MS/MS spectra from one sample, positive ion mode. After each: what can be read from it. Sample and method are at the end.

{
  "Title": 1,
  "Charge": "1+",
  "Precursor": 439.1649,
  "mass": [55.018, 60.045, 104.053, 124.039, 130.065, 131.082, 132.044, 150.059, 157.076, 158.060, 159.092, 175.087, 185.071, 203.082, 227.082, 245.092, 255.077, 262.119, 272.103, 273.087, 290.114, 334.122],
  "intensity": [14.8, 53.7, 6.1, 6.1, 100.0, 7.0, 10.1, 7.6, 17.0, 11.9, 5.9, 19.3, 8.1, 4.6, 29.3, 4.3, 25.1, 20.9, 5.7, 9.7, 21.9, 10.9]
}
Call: Likely formula C19H26N4O6S ([M+H]+, ion C19H27N4O6S+). Elutes at 153 s.
Possible structures for C19H26N4O6S [M+H]+ (probability): CSCCC(NC(=O)C(CC1(O)C=Nc2ccccc21)NC(=O)C(N)CO)C(=O)O (in silico), p=12% | something else, p=88%
Peaks: 55.018 C3H3O+ | 60.045 C2H6NO+ | 104.053 C4H10NS+ | 124.039 C6H6NO2+ | 130.065 C9H8N+ | 131.082 C5H11N2O2+ | 132.044 C8H6NO+ | 150.059 C5H12NO2S+ | 157.076 C10H9N2+ | 158.060 C10H8NO+ | 159.092 C10H11N2+ | 175.087 C10H11N2O+ | 203.082 C11H11N2O2+ | 262.119 C13H16N3O3+ loss of C6H11NO3S | 272.103 C14H14N3O3+ loss of C5H13NO3S | 290.114 C14H16N3O4+ loss of C5H11NO2S | 334.122 C16H20N3O3S+ loss of C3H7NO3

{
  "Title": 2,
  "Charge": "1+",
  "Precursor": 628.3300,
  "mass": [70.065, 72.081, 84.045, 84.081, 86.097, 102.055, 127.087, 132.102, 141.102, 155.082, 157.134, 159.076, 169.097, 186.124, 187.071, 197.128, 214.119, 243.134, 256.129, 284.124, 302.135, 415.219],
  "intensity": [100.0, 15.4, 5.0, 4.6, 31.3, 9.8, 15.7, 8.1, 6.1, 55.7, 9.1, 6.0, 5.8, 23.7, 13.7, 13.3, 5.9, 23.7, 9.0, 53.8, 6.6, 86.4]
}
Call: Likely formula C27H45N7O10 ([M+H]+, ion C27H46N7O10+). Elutes at 160 s.
Peaks: 70.065 C4H8N+ | 72.081 C4H10N+ | 84.045 C4H6NO+ | 84.081 C5H10N+ | 86.097 C5H12N+ | 102.055 C4H8NO2+ | 127.087 C6H11N2O+ | 132.102 C6H14NO2+ | 141.102 C7H13N2O+ | 155.082 C7H11N2O2+ | 157.134 C8H17N2O+ | 159.076 C6H11N2O3+ | 169.097 C8H13N2O2+ | 186.124 C8H16N3O2+ | 187.071 C7H11N2O4+ | 197.128 C10H17N2O2+ | 214.119 C9H16N3O3+ | 243.134 C11H19N2O4+ | 256.129 C11H18N3O4+ | 284.124 C12H18N3O5+ | 302.135 C12H20N3O6+ | 415.219 C18H31N4O7+

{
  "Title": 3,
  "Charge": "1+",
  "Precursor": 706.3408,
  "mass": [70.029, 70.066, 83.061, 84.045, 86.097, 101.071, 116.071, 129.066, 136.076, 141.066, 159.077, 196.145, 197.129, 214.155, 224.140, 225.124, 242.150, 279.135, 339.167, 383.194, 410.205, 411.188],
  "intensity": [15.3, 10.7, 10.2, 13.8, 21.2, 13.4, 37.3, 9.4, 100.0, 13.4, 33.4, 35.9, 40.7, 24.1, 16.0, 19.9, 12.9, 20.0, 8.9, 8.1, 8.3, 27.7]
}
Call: Likely formula C32H47N7O11 ([M+H]+, ion C32H48N7O11+). Elutes at 162 s.
Possible structures for C32H47N7O11 [M+H]+ (probability): CC(C)CC(NC(=O)C(N)CCC(N)=O)C(=O)NC(CC(=O)O)C(=O)NC(C)C(=O)NC(Cc1ccc(O)cc1)C(=O)N1CCCC1C(=O)O (in silico), p=14% | something else, p=86%
Peaks: 70.029 C3H4NO+ | 70.066 C4H8N+ | 83.061 C4H7N2+ | 84.045 C4H6NO+ | 86.097 C5H12N+ | 101.071 C4H9N2O+ | 116.071 C5H10NO2+ | 129.066 C5H9N2O2+ | 136.076 C8H10NO+ | 141.066 C6H9N2O2+ | 159.077 C6H11N2O3+ | 196.145 C10H18N3O+ | 197.129 C10H17N2O2+ | 214.155 C10H20N3O2+ | 224.140 C11H18N3O2+ | 225.124 C11H17N2O3+ | 242.150 C11H20N3O3+ | 279.135 C14H19N2O4+ | 339.167 C15H23N4O5+ | 383.194 C17H27N4O6+ | 410.205 C18H28N5O6+ | 411.188 C18H27N4O7+

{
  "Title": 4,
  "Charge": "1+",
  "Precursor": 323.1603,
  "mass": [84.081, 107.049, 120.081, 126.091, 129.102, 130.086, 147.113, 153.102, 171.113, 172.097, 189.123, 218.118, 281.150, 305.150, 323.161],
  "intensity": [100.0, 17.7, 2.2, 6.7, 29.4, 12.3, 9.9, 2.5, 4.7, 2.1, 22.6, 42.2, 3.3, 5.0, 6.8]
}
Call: Likely formula C16H22N2O5 ([M+H]+, ion C16H23N2O5+). Elutes at 164 s.
Possible structures for C16H22N2O5 [M+H]+ (probability): CC(=O)NC(CCCCNC(=O)Cc1ccc(O)cc1)C(=O)O (in silico), p=15% | something else, p=85%
Peaks: 84.081 C5H10N+ | 107.049 C7H7O+ | 126.091 C7H12NO+ loss of C9H11NO4 | 129.102 C6H13N2O+ loss of C10H10O4 | 130.086 C6H12NO2+ loss of C10H11NO3 | 147.113 C6H15N2O2+ loss of C10H8O3 | 171.113 C8H15N2O2+ loss of C8H8O3 | 189.123 C8H17N2O3+ loss of C8H6O2 | 218.118 C13H16NO2+ loss of C3H7NO3 | 305.150 C16H21N2O4+ loss of H2O | 323.161 C16H23N2O5+ precursor

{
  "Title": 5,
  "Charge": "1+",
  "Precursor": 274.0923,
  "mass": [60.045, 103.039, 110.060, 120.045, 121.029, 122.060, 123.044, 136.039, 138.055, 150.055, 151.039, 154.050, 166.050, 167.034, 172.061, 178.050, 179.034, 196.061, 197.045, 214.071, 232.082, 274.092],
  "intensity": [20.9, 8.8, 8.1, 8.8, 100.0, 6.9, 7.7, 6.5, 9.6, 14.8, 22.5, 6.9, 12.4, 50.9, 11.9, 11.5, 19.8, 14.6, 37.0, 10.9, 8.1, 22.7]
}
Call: Ion formula C11H16NO7+; adduct and structure open. Elutes at 168 s.
Peaks: 60.045 C2H6NO+ | 103.039 C4H7O3+ loss of C7H9NO4 | 110.060 C6H8NO+ loss of C5H8O6 | 120.045 C7H6NO+ loss of C4H10O6 | 121.029 C7H5O2+ loss of C4H11NO5 | 122.060 C7H8NO+ loss of C4H8O6 | 123.044 C7H7O2+ loss of C4H9NO5 | 136.039 C7H6NO2+ loss of C4H10O5 | 138.055 C7H8NO2+ loss of C4H8O5 | 150.055 C8H8NO2+ loss of C3H8O5 | 151.039 C8H7O3+ loss of C3H9NO4 | 154.050 C7H8NO3+ loss of C4H8O4 | 166.050 C8H8NO3+ loss of C3H8O4 | 167.034 C8H7O4+ loss of C3H9NO3 | 172.061 C7H10NO4+ loss of C4H6O3 | 178.050 C9H8NO3+ loss of C2H8O4 | 179.034 C9H7O4+ loss of C2H9NO3 | 196.061 C9H10NO4+ loss of C2H6O3 | 197.045 C9H9O5+ loss of C2H7NO2 | 214.071 C9H12NO5+ loss of C2H4O2 | 232.082 C9H14NO6+ loss of C2H2O | 274.092 C11H16NO7+ precursor

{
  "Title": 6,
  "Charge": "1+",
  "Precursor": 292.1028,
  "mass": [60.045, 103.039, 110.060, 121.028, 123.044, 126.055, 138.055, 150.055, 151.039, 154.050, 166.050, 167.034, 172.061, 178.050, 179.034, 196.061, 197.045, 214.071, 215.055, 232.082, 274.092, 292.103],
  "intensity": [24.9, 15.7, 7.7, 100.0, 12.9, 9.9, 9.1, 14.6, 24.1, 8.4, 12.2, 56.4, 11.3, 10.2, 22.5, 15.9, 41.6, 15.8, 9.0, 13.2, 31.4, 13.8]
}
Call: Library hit: N-acetylneuraminate; C11H19NO9; [M+H-H2O]+; CC(O)=NC1C(O)CC(O)(C(=O)O)OC1C(O)C(O)CO. Elutes at 168 s.
Peaks: 60.045 C2H6NO+ | 103.039 C4H7O3+ loss of C7H11NO5 | 110.060 C6H8NO+ loss of C5H10O7 | 121.028 C7H5O2+ loss of C4H13NO6 | 123.044 C7H7O2+ loss of C4H11NO6 | 126.055 C6H8NO2+ loss of C5H10O6 | 138.055 C7H8NO2+ loss of C4H10O6 | 150.055 C8H8NO2+ loss of C3H10O6 | 151.039 C8H7O3+ loss of C3H11NO5 | 154.050 C7H8NO3+ loss of C4H10O5 | 166.050 C8H8NO3+ loss of C3H10O5 | 167.034 C8H7O4+ loss of C3H11NO4 | 172.061 C7H10NO4+ loss of C4H8O4 | 178.050 C9H8NO3+ loss of C2H10O5 | 179.034 C9H7O4+ loss of C2H11NO4 | 196.061 C9H10NO4+ loss of C2H8O4 | 197.045 C9H9O5+ loss of C2H9NO3 | 214.071 C9H12NO5+ loss of C2H6O3 | 232.082 C9H14NO6+ loss of C2H4O2 | 274.092 C11H16NO7+ loss of H2O | 292.103 C11H18NO8+ precursor

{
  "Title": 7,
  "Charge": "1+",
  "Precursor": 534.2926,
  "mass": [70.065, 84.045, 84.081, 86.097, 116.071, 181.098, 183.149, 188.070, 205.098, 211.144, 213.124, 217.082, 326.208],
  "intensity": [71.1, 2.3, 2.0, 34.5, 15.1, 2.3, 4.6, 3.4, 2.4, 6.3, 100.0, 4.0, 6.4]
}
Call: Likely formula C26H39N5O7 ([M+H]+, ion C26H40N5O7+). Elutes at 170 s.
Peaks: 70.065 C4H8N+ | 86.097 C5H12N+ | 116.071 C5H10NO2+ | 183.149 C10H19N2O+ | 211.144 C11H19N2O2+ | 213.124 C10H17N2O3+ | 217.082 C8H13N2O5+ | 326.208 C16H28N3O4+

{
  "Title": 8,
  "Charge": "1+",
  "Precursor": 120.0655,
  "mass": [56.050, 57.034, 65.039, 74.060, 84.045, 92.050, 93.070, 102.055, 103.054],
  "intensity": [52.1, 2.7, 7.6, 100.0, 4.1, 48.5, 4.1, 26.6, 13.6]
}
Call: Likely formula C4H9NO3 ([M+H]+, ion C4H10NO3+). Elutes at 175 s.
Possible structures for C4H9NO3 [M+H]+ (probability): threonine, CC(O)C(N)C(=O)O, p=16% | something else, p=84%
Peaks: 56.050 C3H6N+ loss of CH2O2 + H2O | 74.060 C3H8NO+ loss of CH2O2 | 84.045 C4H6NO+ loss of 2 H2O | 102.055 C4H8NO2+ loss of H2O

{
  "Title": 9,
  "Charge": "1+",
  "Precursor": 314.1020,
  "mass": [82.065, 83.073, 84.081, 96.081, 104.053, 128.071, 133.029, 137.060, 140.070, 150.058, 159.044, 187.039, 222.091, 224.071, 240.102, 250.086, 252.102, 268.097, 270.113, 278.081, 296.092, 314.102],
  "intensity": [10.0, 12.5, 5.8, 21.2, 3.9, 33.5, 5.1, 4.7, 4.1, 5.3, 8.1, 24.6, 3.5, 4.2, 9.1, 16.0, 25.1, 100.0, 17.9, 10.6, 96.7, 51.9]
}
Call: Likely formula C17H15NO5 ([M+H]+, ion C17H16NO5+). Elutes at 175 s.
Peaks: 82.065 C5H8N+ | 84.081 C5H10N+ | 96.081 C6H10N+ | 128.071 C6H10NO2+ loss of C11H6O3 | 133.029 C8H5O2+ loss of C9H11NO3 | 137.060 C8H9O2+ loss of C9H7NO3 | 140.070 C7H10NO2+ loss of C10H6O3 | 159.044 C10H7O2+ loss of C7H9NO3 | 187.039 C11H7O3+ loss of C6H9NO2 | 224.071 C14H10NO2+ loss of C3H6O3 | 240.102 C15H14NO2+ loss of C2H2O3 | 250.086 C16H12NO2+ loss of CH2O2 + H2O | 252.102 C16H14NO2+ loss of CH2O3 | 268.097 C16H14NO3+ loss of CH2O2 | 270.113 C16H16NO3+ loss of CO2 | 278.081 C17H12NO3+ loss of 2 H2O | 296.092 C17H14NO4+ loss of H2O | 314.102 C17H16NO5+ precursor

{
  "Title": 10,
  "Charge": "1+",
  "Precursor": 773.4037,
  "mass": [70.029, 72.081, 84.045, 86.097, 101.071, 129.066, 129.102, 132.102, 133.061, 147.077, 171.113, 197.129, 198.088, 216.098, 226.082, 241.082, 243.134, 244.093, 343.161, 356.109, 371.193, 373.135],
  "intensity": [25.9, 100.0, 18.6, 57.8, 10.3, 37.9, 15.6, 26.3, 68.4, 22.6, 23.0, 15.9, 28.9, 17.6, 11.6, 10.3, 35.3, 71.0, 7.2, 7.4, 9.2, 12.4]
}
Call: Likely formula C33H56N8O13 ([M+H]+, ion C33H57N8O13+). Elutes at 175 s.
Peaks: 70.029 C3H4NO+ | 72.081 C4H10N+ | 84.045 C4H6NO+ | 86.097 C5H12N+ | 101.071 C4H9N2O+ | 129.066 C5H9N2O2+ | 129.102 C6H13N2O+ | 132.102 C6H14NO2+ | 133.061 C4H9N2O3+ | 147.077 C5H11N2O3+ | 171.113 C8H15N2O2+ | 197.129 C10H17N2O2+ | 198.088 C8H12N3O3+ | 216.098 C8H14N3O4+ | 226.082 C9H12N3O4+ | 241.082 C10H13N2O5+ | 243.134 C11H19N2O4+ | 244.093 C9H14N3O5+ | 356.109 C14H18N3O8+

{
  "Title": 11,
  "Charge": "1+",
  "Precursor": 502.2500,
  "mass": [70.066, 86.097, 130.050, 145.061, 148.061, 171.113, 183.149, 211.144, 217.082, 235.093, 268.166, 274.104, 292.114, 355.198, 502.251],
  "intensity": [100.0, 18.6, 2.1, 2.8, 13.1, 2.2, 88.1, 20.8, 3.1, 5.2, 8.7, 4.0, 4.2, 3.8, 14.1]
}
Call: Likely formula C21H35N5O9 ([M+H]+, ion C21H36N5O9+). Elutes at 177 s.
Possible structures for C21H35N5O9 [M+H]+ (probability): CCC(C)C(NC(=O)C1CCCN1)C(=O)NCC(=O)NC(CO)C(=O)NC(CCC(=O)O)C(=O)O (in silico), p=7% | CC(C)CC(NC(=O)C1CCCN1)C(=O)NCC(=O)NC(CO)C(=O)NC(CCC(=O)O)C(=O)O (in silico), p=3% | something else, p=90%
Peaks: 70.066 C4H8N+ | 86.097 C5H12N+ | 148.061 C5H10NO4+ | 183.149 C10H19N2O+ | 211.144 C11H19N2O2+ | 235.093 C8H15N2O6+ | 268.166 C13H22N3O3+ | 292.114 C10H18N3O7+ | 502.251 C21H36N5O9+ precursor

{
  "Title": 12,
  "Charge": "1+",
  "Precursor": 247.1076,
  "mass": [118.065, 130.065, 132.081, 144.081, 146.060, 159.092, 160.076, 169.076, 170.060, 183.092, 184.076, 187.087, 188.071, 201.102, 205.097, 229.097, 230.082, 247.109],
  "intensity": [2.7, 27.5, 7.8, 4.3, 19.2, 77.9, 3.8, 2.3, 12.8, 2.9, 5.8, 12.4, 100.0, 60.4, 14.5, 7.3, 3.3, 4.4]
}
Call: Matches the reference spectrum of N-Acetyltryptophan. Formula C13H14N2O3, ion [M+H]+, structure O=C(C)NC(Cc1c[nH]c2ccccc12)C(=O)O. Elutes at 177 s.
Peaks: 118.065 C8H8N+ from *c1c[nH]c2ccccc12 | 130.065 C9H8N+ indolylmethyl (quinolinium) | 132.081 C9H10N+ from *Cc1c[nH]c2ccccc12 | 144.081 C10H10N+ loss of C3H5NO3 | 146.060 C9H8NO+ loss of C4H7NO2 | 159.092 C10H11N2+ tryptophan immonium | 160.076 C10H10NO+ loss of C3H5NO2 | 169.076 C11H9N2+ loss of C2H6O3 | 170.060 C11H8NO+ loss of C2H7NO2 | 183.092 C12H11N2+ loss of CH2O2 + H2O | 184.076 C12H10NO+ loss of CH5NO2 | 187.087 C11H11N2O+ loss of C2H4O2 | 188.071 C11H10NO2+ from *C(Cc1c[nH]c2ccccc12)C(=O)O | 201.102 C12H13N2O+ loss of CH2O2 | 205.097 C11H13N2O2+ loss of C2H2O | 229.097 C13H13N2O2+ loss of H2O | 230.082 C13H12NO3+ loss of NH3 | 247.109 C13H15N2O3+ precursor

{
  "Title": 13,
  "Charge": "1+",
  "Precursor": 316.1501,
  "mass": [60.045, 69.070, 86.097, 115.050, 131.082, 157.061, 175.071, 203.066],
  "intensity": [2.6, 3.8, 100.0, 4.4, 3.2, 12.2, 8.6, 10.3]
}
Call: Best ion formula, uncertain: C13H22N3O6+. Elutes at 178 s.
Peaks: 86.097 C5H12N+ | 115.050 C4H7N2O2+ | 157.061 C6H9N2O3+ loss of C7H13NO3 | 175.071 C6H11N2O4+ loss of C7H11NO2 | 203.066 C7H11N2O5+ loss of C6H11NO

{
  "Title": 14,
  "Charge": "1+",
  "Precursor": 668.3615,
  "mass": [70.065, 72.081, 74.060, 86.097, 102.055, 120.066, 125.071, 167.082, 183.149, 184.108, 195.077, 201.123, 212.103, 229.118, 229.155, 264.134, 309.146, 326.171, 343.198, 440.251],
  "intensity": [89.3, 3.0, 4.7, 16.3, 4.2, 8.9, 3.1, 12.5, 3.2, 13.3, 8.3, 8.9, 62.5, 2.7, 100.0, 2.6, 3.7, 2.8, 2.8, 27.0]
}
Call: Likely formula C30H49N7O10 ([M+H]+, ion C30H50N7O10+). Elutes at 183 s.
Peaks: 70.065 C4H8N+ | 74.060 C3H8NO+ | 86.097 C5H12N+ | 102.055 C4H8NO2+ | 120.066 C4H10NO3+ | 167.082 C8H11N2O2+ | 184.108 C8H14N3O2+ | 195.077 C9H11N2O3+ | 201.123 C9H17N2O3+ | 212.103 C9H14N3O3+ | 229.155 C11H21N2O3+ | 440.251 C20H34N5O6+

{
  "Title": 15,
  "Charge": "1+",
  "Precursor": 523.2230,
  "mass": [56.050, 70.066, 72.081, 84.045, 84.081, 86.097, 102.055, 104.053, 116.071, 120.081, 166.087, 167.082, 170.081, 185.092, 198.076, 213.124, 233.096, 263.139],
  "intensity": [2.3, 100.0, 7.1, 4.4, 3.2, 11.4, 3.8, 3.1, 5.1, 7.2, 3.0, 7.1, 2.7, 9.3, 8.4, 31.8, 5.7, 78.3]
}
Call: Ion formula C24H35N4O7S+; adduct and structure open. Elutes at 189 s.
Peaks: 70.066 C4H8N+ | 72.081 C4H10N+ | 84.045 C4H6NO+ | 86.097 C5H12N+ | 116.071 C5H10NO2+ | 120.081 C8H10N+ | 167.082 C8H11N2O2+ | 185.092 C8H13N2O3+ | 198.076 C9H12NO4+ | 213.124 C10H17N2O3+ | 263.139 C14H19N2O3+

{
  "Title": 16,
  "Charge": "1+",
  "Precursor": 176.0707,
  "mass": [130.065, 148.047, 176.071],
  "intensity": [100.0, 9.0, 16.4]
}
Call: Likely formula C10H9NO2 ([M+H]+, ion C10H10NO2+). Elutes at 192 s.
Possible structures for C10H9NO2 [M+H]+ (probability): Indole-3-acetic acid, O=C(O)Cc1c[nH]c2ccccc12, p=27% | something else, p=73%
Peaks: 130.065 C9H8N+ loss of CH2O2 | 176.071 C10H10NO2+ precursor

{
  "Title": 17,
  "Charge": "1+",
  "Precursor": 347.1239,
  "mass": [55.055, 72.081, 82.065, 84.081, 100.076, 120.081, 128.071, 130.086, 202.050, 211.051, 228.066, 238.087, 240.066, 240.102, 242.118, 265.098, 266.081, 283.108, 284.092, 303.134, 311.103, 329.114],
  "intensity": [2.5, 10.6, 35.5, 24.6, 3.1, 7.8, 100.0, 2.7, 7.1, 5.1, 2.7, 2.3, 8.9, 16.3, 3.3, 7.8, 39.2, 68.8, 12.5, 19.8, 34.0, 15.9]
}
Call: Likely formula C17H18N2O6 ([M+H]+, ion C17H19N2O6+). Elutes at 200 s.
Peaks: 72.081 C4H10N+ | 82.065 C5H8N+ | 84.081 C5H10N+ | 120.081 C8H10N+ | 128.071 C6H10NO2+ | 202.050 C11H8NO3+ loss of C6H11NO3 | 211.051 C12H7N2O2+ loss of C5H12O4 | 240.066 C14H10NO3+ loss of C3H9NO3 | 240.102 C15H14NO2+ loss of C2H5NO4 | 265.098 C16H13N2O2+ loss of CH6O4 | 266.081 C16H12NO3+ loss of CH7NO3 | 283.108 C16H15N2O3+ loss of CH2O2 + H2O | 284.092 C16H14NO4+ loss of CH5NO2 | 303.134 C16H19N2O4+ loss of CO2 | 311.103 C17H15N2O4+ loss of 2 H2O | 329.114 C17H17N2O5+ loss of H2O

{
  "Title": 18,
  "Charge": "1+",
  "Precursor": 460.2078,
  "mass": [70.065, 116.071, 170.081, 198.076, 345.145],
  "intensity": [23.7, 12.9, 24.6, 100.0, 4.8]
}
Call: Likely formula C23H29N3O7 ([M+H]+, ion C23H30N3O7+). Elutes at 201 s.
Possible structures for C23H29N3O7 [M+H]+ (probability): O=C(O)CCC(=O)N1CCCC1C(=O)NC(Cc1ccccc1)C(=O)N1CCCC1C(=O)O (in silico), p=19% | something else, p=81%
Peaks: 70.065 C4H8N+ | 116.071 C5H10NO2+ | 170.081 C8H12NO3+ | 198.076 C9H12NO4+ | 345.145 C18H21N2O5+ loss of C5H9NO2

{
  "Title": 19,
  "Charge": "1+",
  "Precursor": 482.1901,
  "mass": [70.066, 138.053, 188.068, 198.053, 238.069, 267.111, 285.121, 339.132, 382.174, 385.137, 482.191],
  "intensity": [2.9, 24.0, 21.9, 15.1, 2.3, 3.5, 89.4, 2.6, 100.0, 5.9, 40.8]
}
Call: Likely formula C23H29N3O7 ([M+Na]+, ion C23H29N3NaO7+). Elutes at 202 s.
Possible structures for C23H29N3O7 [M+Na]+ (probability): O=C(O)CCC(=O)N1CCCC1C(=O)NC(Cc1ccccc1)C(=O)N1CCCC1C(=O)O (in silico), p=17% | something else, p=83%
Peaks: 138.053 C5H9NNaO2+ | 188.068 C9H11NNaO2+ | 198.053 C10H9NNaO2+ | 285.121 C14H18N2NaO3+ loss of C9H11NO4 | 382.174 C19H25N3NaO4+ loss of C4H4O3 | 385.137 C18H22N2NaO6+ loss of C5H7NO | 482.191 C23H29N3NaO7+ precursor

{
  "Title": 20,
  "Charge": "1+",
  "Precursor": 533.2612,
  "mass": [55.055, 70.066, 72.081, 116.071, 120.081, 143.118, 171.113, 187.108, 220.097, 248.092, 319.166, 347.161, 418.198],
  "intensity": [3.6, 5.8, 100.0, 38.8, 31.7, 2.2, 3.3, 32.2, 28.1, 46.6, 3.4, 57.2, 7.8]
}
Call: Likely formula C26H36N4O8 ([M+H]+, ion C26H37N4O8+). Elutes at 202 s.
Possible structures for C26H36N4O8 [M+H]+ (probability): CC(NC(=O)C(NC(=O)C(Cc1ccccc1)NC(=O)CCC(=O)O)C(C)C)C(=O)N1CCCC1C(=O)O (in silico), p=21% | something else, p=79%
Peaks: 70.066 C4H8N+ | 72.081 C4H10N+ | 116.071 C5H10NO2+ | 120.081 C8H10N+ | 187.108 C8H15N2O3+ | 220.097 C12H14NO3+ | 248.092 C13H14NO4+ | 347.161 C18H23N2O5+ loss of C8H14N2O3 | 418.198 C21H28N3O6+ loss of C5H9NO2

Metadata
Species named by the depositors: Bacteria
MS platform: Q Exactive
This injection: treatment: iron added; strain: JB182
Dataset: Cheese culture extracts 20190516
